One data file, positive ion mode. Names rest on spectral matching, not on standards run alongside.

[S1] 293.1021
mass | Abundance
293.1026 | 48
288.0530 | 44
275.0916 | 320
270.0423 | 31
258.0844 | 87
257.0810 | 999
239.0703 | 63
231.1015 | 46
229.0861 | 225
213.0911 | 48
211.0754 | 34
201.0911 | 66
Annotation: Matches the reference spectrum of Altenuene. Formula C15H16O6, ion [M+H]+, structure c1(O)cc(OC)cc2c1C(=O)OC1(C)CC(O)C(O)C=C21. Compound class: Organoheterocyclic compounds / Benzopyrans. tR 149 s.
Assigned peaks: 201.0911 = C13H13O2+ loss of C2H4O4 | 211.0754 = C14H11O2+ loss of CH6O4 | 213.0911 = C14H13O2+ loss of CH4O4 | 229.0861 = C14H13O3+ loss of CH2O2 + H2O | 231.1015 = C14H15O3+ loss of CH2O3 | 239.0703 = C15H11O3+ loss of 3 H2O | 257.0810 = C15H13O4+ loss of 2 H2O | 275.0916 = C15H15O5+ loss of H2O | 293.1026 = C15H17O6+ precursor

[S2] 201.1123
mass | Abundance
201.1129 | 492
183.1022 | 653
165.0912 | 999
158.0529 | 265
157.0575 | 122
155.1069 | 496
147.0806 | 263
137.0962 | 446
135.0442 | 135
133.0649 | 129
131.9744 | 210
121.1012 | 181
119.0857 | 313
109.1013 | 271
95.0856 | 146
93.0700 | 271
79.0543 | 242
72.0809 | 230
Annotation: Composition C10H17O4+; not identified further. (p = 1.00). tR 149 s.
Assigned peaks: 79.0543 = C6H7+ loss of C4H10O4 | 93.0700 = C7H9+ loss of C3H8O4 | 95.0856 = C7H11+ loss of C3H6O4 | 109.1013 = C8H13+ loss of C2H4O4 | 119.0857 = C9H11+ loss of CH6O4 | 121.1012 = C9H13+ loss of CH4O4 | 133.0649 = C9H9O+ loss of CH8O3 | 135.0442 = C8H7O2+ loss of C2H10O2 | 137.0962 = C9H13O+ loss of CH2O2 + H2O | 147.0806 = C10H11O+ loss of 3 H2O | 155.1069 = C9H15O2+ loss of CH2O2 | 165.0912 = C10H13O2+ loss of 2 H2O | 183.1022 = C10H15O3+ loss of H2O | 201.1129 = C10H17O4+ precursor

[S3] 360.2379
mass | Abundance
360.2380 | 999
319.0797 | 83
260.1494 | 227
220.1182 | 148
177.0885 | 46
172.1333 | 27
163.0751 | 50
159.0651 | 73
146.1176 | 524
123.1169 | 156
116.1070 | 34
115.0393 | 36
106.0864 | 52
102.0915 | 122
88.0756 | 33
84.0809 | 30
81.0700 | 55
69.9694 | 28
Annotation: Ion C18H34NO6+, likely [M+H]+ of C18H33NO6; structure open. Likely class: Fatty Acyls. (p = 0.96). tR 150 s.
Chance of each structure for C18H33NO6 [M+H]+: COC(=O)CCC(=O)OCCOCCN1C(C)(C)CC(O)CC1(C)C (in silico), p=0.13 | COC(=O)CCC(=O)OC1CC(C)(C)N(OCC(C)(C)O)C(C)(C)C1, p=0.07 | something else, p=0.80
Assigned peaks: 81.0700 = C6H9+ | 84.0809 = C5H10N+ | 88.0756 = C4H10NO+ | 102.0915 = C5H12NO+ | 106.0864 = C4H12NO2+ | 115.0393 = C5H7O3+ | 116.1070 = C6H14NO+ | 123.1169 = C9H15+ | 146.1176 = C7H16NO2+ | 159.0651 = C7H11O4+ | 163.0751 = C10H11O2+ loss of C8H23NO4 | 172.1333 = C9H18NO2+ loss of C9H16O4 | 220.1182 = C9H18NO5+ loss of C9H16O | 260.1494 = C12H22NO5+ loss of C6H12O | 360.2380 = C18H34NO6+ precursor

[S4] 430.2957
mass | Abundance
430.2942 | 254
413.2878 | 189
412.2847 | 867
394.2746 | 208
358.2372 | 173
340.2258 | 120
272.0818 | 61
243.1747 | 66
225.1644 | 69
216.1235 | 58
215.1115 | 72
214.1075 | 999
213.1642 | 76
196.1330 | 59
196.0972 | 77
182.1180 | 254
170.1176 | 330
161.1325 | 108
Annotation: Level 2: C26H39NO4 | [M+H]+ | CCC(C)c1c(O)c(C(=O)C2C3C(C)CC(C)CC3C=CC2C2(C)OC2C)c(O)n1C. tR 151 s.
Assigned peaks: 161.1325 = C12H17+ | 170.1176 = C9H16NO2+ (*c1c(O)c(C(C)CC)n(C)c1O) | 182.1180 = C10H16NO2+ | 196.0972 = C10H14NO3+ (*C(=O)c1c(O)c(C(C)CC)n(C)c1O) | 196.1330 = C11H18NO2+ | 213.1642 = C16H21+ | 214.1075 = C10H16NO4+ | 225.1644 = C17H21+ | 243.1747 = C17H23O+ loss of C9H17NO3 | 358.2372 = C22H32NO3+ (*C1C=CC2CC(C)CC(C)C2C1C(=O)c1c(O)c(C(C)CC)n(C)c1O) | 394.2746 = C26H36NO2+ loss of 2 H2O | 412.2847 = C26H38NO3+ loss of H2O | 430.2942 = C26H40NO4+ precursor

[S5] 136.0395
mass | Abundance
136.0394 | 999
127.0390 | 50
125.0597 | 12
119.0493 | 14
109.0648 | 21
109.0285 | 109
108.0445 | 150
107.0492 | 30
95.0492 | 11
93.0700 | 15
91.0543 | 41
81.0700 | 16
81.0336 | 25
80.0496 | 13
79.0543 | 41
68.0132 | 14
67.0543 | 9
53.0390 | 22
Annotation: Composition C7H6NO2+; not identified further. (p = 0.98). tR 152 s.
Assigned peaks: 53.0390 = C4H5+ loss of C3HNO2 | 68.0132 = C3H2NO+ loss of C4H4O | 80.0496 = C5H6N+ loss of C2O2 | 81.0336 = C5H5O+ loss of C2HNO | 108.0445 = C6H6NO+ loss of CO | 109.0285 = C6H5O2+ loss of HCN | 136.0394 = C7H6NO2+ precursor

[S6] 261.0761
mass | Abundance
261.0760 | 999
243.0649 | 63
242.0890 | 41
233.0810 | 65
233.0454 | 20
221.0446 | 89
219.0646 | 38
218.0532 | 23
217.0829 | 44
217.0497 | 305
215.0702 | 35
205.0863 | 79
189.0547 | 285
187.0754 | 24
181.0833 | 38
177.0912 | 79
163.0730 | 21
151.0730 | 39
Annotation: Composition C14H13O5+; not identified further. (p = 1.00). tR 153 s.
Assigned peaks: 177.0912 = C11H13O2+ loss of C3O3 | 187.0754 = C12H11O2+ loss of C2H2O3 | 189.0547 = C11H9O3+ loss of C3H4O2 | 205.0863 = C12H13O3+ loss of C2O2 | 215.0702 = C13H11O3+ loss of CH2O2 | 217.0497 = C12H9O4+ loss of C2H4O | 219.0646 = C12H11O4+ loss of C2H2O | 221.0446 = C11H9O5+ loss of C3H4 | 233.0454 = C12H9O5+ loss of C2H4 | 233.0810 = C13H13O4+ loss of CO | 243.0649 = C14H11O4+ loss of H2O | 261.0760 = C14H13O5+ precursor

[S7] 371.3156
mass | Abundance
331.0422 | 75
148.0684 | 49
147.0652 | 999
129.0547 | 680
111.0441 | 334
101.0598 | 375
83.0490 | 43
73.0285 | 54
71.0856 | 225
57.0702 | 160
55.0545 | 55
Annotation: Putatively Di(2-ethylhexyl) adipate (C22H42O4, [M+H]+): CCCCC(CC)COC(=O)CCCCC(=O)OCC(CC)CCCC. Class: Lipids and lipid-like molecules > Fatty Acyls. tR 154 s.
Assigned peaks: 55.0545 = C4H7+ | 57.0702 = C4H9+ (*CCCC) | 71.0856 = C5H11+ | 101.0598 = C5H9O2+ | 111.0441 = C6H7O2+ | 129.0547 = C6H9O3+ | 147.0652 = C6H11O4+

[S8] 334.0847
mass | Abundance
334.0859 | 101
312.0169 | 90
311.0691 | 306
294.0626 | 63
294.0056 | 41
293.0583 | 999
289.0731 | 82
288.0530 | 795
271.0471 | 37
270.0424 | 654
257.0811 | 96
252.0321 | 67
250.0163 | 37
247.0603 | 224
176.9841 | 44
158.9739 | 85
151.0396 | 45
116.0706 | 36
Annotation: No annotation. tR 159 s.

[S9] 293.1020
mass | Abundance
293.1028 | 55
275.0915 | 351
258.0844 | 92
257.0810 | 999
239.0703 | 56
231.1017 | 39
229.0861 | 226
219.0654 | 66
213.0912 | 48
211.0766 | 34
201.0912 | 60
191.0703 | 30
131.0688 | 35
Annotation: Level 3: C15H16O6 | [M+H]+ | Altenuene or isomer | OC1CC2(C)OC(=O)c3c(O)cc(OC)cc3C2=CC1O. Compound class: Organoheterocyclic compounds / Benzopyrans. tR 160 s.
Assigned peaks: 213.0912 = C14H13O2+ loss of CH4O4 | 229.0861 = C14H13O3+ loss of CH2O2 + H2O | 231.1017 = C14H15O3+ loss of CH2O3 | 239.0703 = C15H11O3+ loss of 3 H2O | 257.0810 = C15H13O4+ loss of 2 H2O | 275.0915 = C15H15O5+ loss of H2O | 293.1028 = C15H17O6+ precursor

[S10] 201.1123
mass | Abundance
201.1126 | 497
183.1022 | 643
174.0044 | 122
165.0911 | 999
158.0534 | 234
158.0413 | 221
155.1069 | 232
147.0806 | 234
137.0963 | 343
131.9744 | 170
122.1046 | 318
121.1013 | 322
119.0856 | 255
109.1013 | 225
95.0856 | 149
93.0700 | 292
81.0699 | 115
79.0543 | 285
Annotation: Composition C10H17O4+; not identified further. (p = 1.00). tR 160 s.
Assigned peaks: 79.0543 = C6H7+ loss of C4H10O4 | 81.0699 = C6H9+ loss of C4H8O4 | 93.0700 = C7H9+ loss of C3H8O4 | 95.0856 = C7H11+ loss of C3H6O4 | 109.1013 = C8H13+ loss of C2H4O4 | 119.0856 = C9H11+ loss of CH6O4 | 121.1013 = C9H13+ loss of CH4O4 | 137.0963 = C9H13O+ loss of CH2O2 + H2O | 147.0806 = C10H11O+ loss of 3 H2O | 155.1069 = C9H15O2+ loss of CH2O2 | 165.0911 = C10H13O2+ loss of 2 H2O | 183.1022 = C10H15O3+ loss of H2O | 201.1126 = C10H17O4+ precursor

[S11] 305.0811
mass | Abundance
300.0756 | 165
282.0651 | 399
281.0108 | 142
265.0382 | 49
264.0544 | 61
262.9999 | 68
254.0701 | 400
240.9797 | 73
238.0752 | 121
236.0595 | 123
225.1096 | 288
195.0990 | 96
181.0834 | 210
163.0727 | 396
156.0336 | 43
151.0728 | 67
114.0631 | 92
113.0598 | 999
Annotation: Not annotated. tR 165 s.

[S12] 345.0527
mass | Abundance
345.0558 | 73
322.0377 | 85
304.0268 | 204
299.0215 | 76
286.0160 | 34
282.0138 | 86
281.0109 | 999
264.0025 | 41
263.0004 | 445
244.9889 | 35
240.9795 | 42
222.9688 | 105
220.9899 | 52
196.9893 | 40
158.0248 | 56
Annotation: No confident match or formula. tR 167 s.

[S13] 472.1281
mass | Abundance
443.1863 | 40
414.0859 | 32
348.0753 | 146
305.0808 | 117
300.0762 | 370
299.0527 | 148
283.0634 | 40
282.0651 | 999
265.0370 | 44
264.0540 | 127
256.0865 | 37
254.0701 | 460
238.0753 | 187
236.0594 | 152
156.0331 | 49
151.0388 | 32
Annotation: No annotation. tR 167 s.

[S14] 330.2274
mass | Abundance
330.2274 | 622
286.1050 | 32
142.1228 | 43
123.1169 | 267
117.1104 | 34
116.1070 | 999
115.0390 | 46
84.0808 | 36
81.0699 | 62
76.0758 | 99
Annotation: Ion C17H32NO5+, likely [M+H]+ of C17H31NO5; structure open. Likely class: Fatty Acyls. (p = 0.96). tR 168 s.
Chance of each structure for C17H31NO5 [M+H]+: COCCN1C(C)(C)CC(OC(=O)CCCC(=O)O)CC1(C)C (in silico), p=0.09 | COCCN1C(C)(C)CC(OC(=O)CCC(=O)OC)CC1(C)C (in silico), p=0.06 | something else, p=0.85
Assigned peaks: 76.0758 = C3H10NO+ | 81.0699 = C6H9+ | 115.0390 = C5H7O3+ | 116.1070 = C6H14NO+ | 123.1169 = C9H15+ | 142.1228 = C8H16NO+ loss of C9H16O4 | 330.2274 = C17H32NO5+ precursor

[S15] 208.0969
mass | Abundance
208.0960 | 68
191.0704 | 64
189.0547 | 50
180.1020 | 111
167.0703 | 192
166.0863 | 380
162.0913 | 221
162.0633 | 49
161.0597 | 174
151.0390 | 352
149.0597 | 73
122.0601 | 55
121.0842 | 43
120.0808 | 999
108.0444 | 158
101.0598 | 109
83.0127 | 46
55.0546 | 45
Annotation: Composition C11H14NO3+; not identified further. Likely class: Carboxylic acids and derivatives. (p = 1.00). tR 168 s.
Assigned peaks: 55.0546 = C4H7+ loss of C7H7NO3 | 83.0127 = C4H3O2+ loss of C7H11NO | 101.0598 = C5H9O2+ loss of C6H5NO | 108.0444 = C6H6NO+ loss of C5H8O2 | 120.0808 = C8H10N+ loss of C3H4O3 | 122.0601 = C7H8NO+ loss of C4H6O2 | 149.0597 = C9H9O2+ loss of C2H5NO | 151.0390 = C8H7O3+ loss of C3H7N | 161.0597 = C10H9O2+ loss of CH5NO | 162.0913 = C10H12NO+ loss of CH2O2 | 166.0863 = C9H12NO2+ loss of C2H2O | 167.0703 = C9H11O3+ loss of C2H3N | 180.1020 = C10H14NO2+ loss of CO | 191.0704 = C11H11O3+ loss of NH3 | 208.0960 = C11H14NO3+ precursor

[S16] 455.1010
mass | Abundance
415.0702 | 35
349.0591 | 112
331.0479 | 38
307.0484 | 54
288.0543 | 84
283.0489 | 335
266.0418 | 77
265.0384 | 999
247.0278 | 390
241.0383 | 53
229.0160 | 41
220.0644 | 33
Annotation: Not annotated. tR 169 s.

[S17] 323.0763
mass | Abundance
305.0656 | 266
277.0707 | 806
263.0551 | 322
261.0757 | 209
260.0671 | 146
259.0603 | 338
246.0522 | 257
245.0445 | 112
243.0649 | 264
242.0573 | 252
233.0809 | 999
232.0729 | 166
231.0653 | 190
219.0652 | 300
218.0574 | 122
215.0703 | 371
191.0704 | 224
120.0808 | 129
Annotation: Precursor ion composition C15H15O8+; no structure assigned. tR 170 s.
Assigned peaks: 191.0704 = C11H11O3+ loss of C4H4O5 | 215.0703 = C13H11O3+ loss of C2H4O5 | 218.0574 = C12H10O4+• | 219.0652 = C12H11O4+ loss of C3H4O4 | 231.0653 = C13H11O4+ loss of C2H4O4 | 232.0729 = C13H12O4+• | 233.0809 = C13H13O4+ loss of C2H2O4 | 242.0573 = C14H10O4+• | 243.0649 = C14H11O4+ loss of CH4O4 | 245.0445 = C13H9O5+ loss of C2H6O3 | 246.0522 = C13H10O5+• | 259.0603 = C14H11O5+ loss of CH2O2 + H2O | 260.0671 = C14H12O5+• | 261.0757 = C14H13O5+ loss of CH2O3 | 263.0551 = C13H11O6+ loss of C2H4O2 | 277.0707 = C14H13O6+ loss of CH2O2 | 305.0656 = C15H13O7+ loss of H2O

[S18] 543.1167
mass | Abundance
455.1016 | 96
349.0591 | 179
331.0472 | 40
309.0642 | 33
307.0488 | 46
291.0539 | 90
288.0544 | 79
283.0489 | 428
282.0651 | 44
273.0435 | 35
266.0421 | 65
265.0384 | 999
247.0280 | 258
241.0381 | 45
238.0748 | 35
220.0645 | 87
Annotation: No annotation. tR 170 s.

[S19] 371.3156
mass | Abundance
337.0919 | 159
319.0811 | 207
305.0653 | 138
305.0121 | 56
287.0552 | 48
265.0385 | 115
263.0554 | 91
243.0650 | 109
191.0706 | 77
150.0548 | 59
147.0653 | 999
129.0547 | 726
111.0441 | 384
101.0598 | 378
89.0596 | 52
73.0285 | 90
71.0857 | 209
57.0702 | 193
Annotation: C22H42O4, [M+H]+: Di(2-ethylhexyl) adipate or an isomer (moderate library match). CCCCC(CC)COC(=O)CCCCC(=O)OCC(CC)CCCC. Compound class: Lipids and lipid-like molecules / Fatty Acyls. tR 171 s.
Assigned peaks: 57.0702 = C4H9+ | 71.0857 = C5H11+ | 101.0598 = C5H9O2+ | 111.0441 = C6H7O2+ | 129.0547 = C6H9O3+ | 147.0653 = C6H11O4+

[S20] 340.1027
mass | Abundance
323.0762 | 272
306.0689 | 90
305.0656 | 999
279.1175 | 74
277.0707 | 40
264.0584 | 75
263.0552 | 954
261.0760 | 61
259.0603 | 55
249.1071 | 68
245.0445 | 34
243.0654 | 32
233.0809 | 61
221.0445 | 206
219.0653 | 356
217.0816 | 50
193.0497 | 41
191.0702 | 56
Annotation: Ion C15H18NO8+, likely [M+NH4]+ of C15H14O8; structure open. (p = 0.99). tR 172 s.
Assigned peaks: 191.0702 = C11H11O3+ loss of C4H7NO5 | 193.0497 = C10H9O4+ loss of C5H9NO4 | 219.0653 = C12H11O4+ loss of C3H7NO4 | 221.0445 = C11H9O5+ loss of C4H9NO3 | 233.0809 = C13H13O4+ loss of C2H5NO4 | 259.0603 = C14H11O5+ loss of CH7NO3 | 261.0760 = C14H13O5+ loss of CH5NO3 | 263.0552 = C13H11O6+ loss of C2H7NO2 | 305.0656 = C15H13O7+ loss of H2O + NH3 | 323.0762 = C15H15O8+ loss of NH3

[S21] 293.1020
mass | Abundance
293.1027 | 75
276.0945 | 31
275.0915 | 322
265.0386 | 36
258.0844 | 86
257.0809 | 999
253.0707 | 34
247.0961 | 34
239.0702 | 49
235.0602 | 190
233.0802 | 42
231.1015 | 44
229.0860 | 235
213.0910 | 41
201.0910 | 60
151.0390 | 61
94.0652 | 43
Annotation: [M+H]+ of C15H16O6. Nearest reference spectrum Altenuene, COc1cc(O)c2c(c1)C1=CC(O)C(O)CC1(C)OC2=O; the fit is partial, so an isomer is as likely. Compound class: Organoheterocyclic compounds / Benzopyrans. tR 173 s.
Assigned peaks: 201.0910 = C13H13O2+ loss of C2H4O4 | 213.0910 = C14H13O2+ loss of CH4O4 | 229.0860 = C14H13O3+ loss of CH2O2 + H2O | 231.1015 = C14H15O3+ loss of CH2O3 | 239.0702 = C15H11O3+ loss of 3 H2O | 247.0961 = C14H15O4+ loss of CH2O2 | 257.0809 = C15H13O4+ loss of 2 H2O | 275.0915 = C15H15O5+ loss of H2O | 293.1027 = C15H17O6+ precursor

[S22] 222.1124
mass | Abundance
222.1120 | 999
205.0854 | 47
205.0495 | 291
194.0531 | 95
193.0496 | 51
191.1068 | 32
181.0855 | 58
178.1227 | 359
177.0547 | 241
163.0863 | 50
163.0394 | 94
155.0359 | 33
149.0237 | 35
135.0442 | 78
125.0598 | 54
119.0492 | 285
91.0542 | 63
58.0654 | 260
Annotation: Composition C12H16NO3+; not identified further. (p = 0.99). tR 173 s.
Assigned peaks: 58.0654 = C3H8N+ loss of C9H8O3 | 91.0542 = C7H7+ loss of C5H9NO3 | 119.0492 = C8H7O+ loss of C4H9NO2 | 125.0598 = C7H9O2+ loss of C5H7NO | 135.0442 = C8H7O2+ loss of C4H9NO | 149.0237 = C8H5O3+ loss of C4H11N | 163.0394 = C9H7O3+ loss of C3H9N | 177.0547 = C10H9O3+ loss of C2H7N | 178.1227 = C11H16NO+ loss of CO2 | 181.0855 = C10H13O3+ loss of C2H3N | 205.0854 = C12H13O3+ loss of NH3 | 222.1120 = C12H16NO3+ precursor

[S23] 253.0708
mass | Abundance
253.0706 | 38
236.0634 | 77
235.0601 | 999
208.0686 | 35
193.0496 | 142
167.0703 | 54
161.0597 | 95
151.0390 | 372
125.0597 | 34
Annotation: Ion C12H13O6+, likely [M+H]+ of C12H12O6; structure open. (p = 0.99). tR 175 s.
Chance of each structure for C12H12O6 [M+H]+: Cc1cc(O)cc2c1C(=O)CC(O)(CC(=O)O)O2 (in silico), p=0.10 | 5-(2,4-dihydroxy-6-methylphenyl)-3,5-dioxopentanoic acid, Cc1cc(O)cc(O)c1C(=O)CC(=O)CC(=O)O, p=0.06 | CC1(O)CC(=O)c2c(CC(=O)O)cc(O)cc2O1 (in silico), p=0.06 | something else, p=0.78
Assigned peaks: 151.0390 = C8H7O3+ loss of C4H6O3 | 161.0597 = C10H9O2+ loss of C2H4O4 | 167.0703 = C9H11O3+ loss of C3H2O3 | 193.0496 = C10H9O4+ loss of C2H4O2 | 235.0601 = C12H11O5+ loss of H2O | 253.0706 = C12H13O6+ precursor

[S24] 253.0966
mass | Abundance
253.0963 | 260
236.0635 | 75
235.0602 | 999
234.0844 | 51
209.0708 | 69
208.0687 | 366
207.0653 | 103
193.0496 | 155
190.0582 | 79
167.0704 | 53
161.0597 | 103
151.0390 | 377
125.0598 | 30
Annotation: Unassigned. tR 180 s.

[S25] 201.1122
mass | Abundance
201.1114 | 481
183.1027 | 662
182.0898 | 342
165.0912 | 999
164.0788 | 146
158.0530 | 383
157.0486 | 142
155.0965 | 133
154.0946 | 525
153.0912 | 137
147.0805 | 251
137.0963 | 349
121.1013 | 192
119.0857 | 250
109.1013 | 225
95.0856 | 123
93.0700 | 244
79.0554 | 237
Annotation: Ion C10H17O4+, likely [M+H]+ of C10H16O4; structure open. (p = 0.94). tR 181 s.
Assigned peaks: 93.0700 = C7H9+ loss of C3H8O4 | 95.0856 = C7H11+ loss of C3H6O4 | 109.1013 = C8H13+ loss of C2H4O4 | 119.0857 = C9H11+ loss of CH6O4 | 121.1013 = C9H13+ loss of CH4O4 | 137.0963 = C9H13O+ loss of CH2O2 + H2O | 147.0805 = C10H11O+ loss of 3 H2O | 153.0912 = C9H13O2+ loss of CH4O2 | 157.0486 = C7H9O4+ loss of C3H8 | 165.0912 = C10H13O2+ loss of 2 H2O | 183.1027 = C10H15O3+ loss of H2O | 201.1114 = C10H17O4+ precursor

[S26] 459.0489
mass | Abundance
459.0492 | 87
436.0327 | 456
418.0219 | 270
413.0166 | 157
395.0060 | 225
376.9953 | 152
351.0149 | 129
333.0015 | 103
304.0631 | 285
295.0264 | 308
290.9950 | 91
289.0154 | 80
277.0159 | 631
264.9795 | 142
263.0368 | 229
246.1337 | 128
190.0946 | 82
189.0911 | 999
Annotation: No annotation. tR 183 s.

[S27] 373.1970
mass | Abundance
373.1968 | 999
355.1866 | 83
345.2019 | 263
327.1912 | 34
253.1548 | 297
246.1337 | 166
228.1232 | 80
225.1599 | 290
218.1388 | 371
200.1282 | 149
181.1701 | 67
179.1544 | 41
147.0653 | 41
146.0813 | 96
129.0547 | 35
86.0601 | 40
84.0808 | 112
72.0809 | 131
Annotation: Ion C17H29N2O7+, likely [M+H]+ of C17H28N2O7; structure open. (p = 0.85). tR 185 s.
Assigned peaks: 72.0809 = C4H10N+ | 84.0808 = C5H10N+ | 86.0601 = C4H8NO+ | 129.0547 = C6H9O3+ | 146.0813 = C6H12NO3+ | 147.0653 = C6H11O4+ | 179.1544 = C11H19N2+ loss of C6H10O7 | 181.1701 = C11H21N2+ loss of C6H8O7 | 200.1282 = C10H18NO3+ loss of C7H11NO4 | 218.1388 = C10H20NO4+ loss of C7H9NO3 | 225.1599 = C12H21N2O2+ loss of C5H8O5 | 228.1232 = C11H18NO4+ loss of C6H11NO3 | 246.1337 = C11H20NO5+ loss of C6H9NO2 | 253.1548 = C13H21N2O3+ loss of C4H8O4 | 327.1912 = C16H27N2O5+ loss of CH2O2 | 345.2019 = C16H29N2O6+ loss of CO | 355.1866 = C17H27N2O6+ loss of H2O | 373.1968 = C17H29N2O7+ precursor

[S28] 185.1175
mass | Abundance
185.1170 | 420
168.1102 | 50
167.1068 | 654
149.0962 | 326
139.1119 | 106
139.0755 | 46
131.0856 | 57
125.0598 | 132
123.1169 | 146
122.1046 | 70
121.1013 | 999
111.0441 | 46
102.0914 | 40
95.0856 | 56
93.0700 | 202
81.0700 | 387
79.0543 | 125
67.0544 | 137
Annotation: Ion C10H17O3+, likely [M+H]+ of C10H16O3; structure open. (p = 0.94). tR 191 s.
Assigned peaks: 67.0544 = C5H7+ loss of C5H10O3 | 79.0543 = C6H7+ loss of C4H10O3 | 81.0700 = C6H9+ loss of C4H8O3 | 93.0700 = C7H9+ loss of C3H8O3 | 95.0856 = C7H11+ loss of C3H6O3 | 111.0441 = C6H7O2+ loss of C4H10O | 121.1013 = C9H13+ loss of CH2O2 + H2O | 123.1169 = C9H15+ loss of CH2O3 | 125.0598 = C7H9O2+ loss of C3H8O | 131.0856 = C10H11+ loss of 3 H2O | 139.0755 = C8H11O2+ loss of C2H6O | 139.1119 = C9H15O+ loss of CH2O2 | 149.0962 = C10H13O+ loss of 2 H2O | 167.1068 = C10H15O2+ loss of H2O | 185.1170 = C10H17O3+ precursor

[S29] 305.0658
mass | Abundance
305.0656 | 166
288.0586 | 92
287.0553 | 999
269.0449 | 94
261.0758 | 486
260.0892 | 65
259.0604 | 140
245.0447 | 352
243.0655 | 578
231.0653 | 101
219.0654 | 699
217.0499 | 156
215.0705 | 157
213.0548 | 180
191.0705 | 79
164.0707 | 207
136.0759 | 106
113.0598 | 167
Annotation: Composition C15H13O7+; not identified further. (p = 1.00). tR 192 s.
Assigned peaks: 191.0705 = C11H11O3+ loss of C4H2O4 | 213.0548 = C13H9O3+ loss of C2H4O4 | 215.0705 = C13H11O3+ loss of C2H2O4 | 217.0499 = C12H9O4+ loss of C3H4O3 | 219.0654 = C12H11O4+ loss of C3H2O3 | 231.0653 = C13H11O4+ loss of C2H2O3 | 243.0655 = C14H11O4+ loss of CH2O3 | 245.0447 = C13H9O5+ loss of C2H4O2 | 259.0604 = C14H11O5+ loss of CH2O2 | 261.0758 = C14H13O5+ loss of CO2 | 269.0449 = C15H9O5+ loss of 2 H2O | 287.0553 = C15H11O6+ loss of H2O | 305.0656 = C15H13O7+ precursor

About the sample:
Organism: Alternaria
Instrument: Q Exactive
Material: fungal culture extract
Method: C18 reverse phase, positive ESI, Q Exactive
Extract: ethyl acetate
Time: 3 weeks
Title: Chemical and Genetic Fungal Diversity
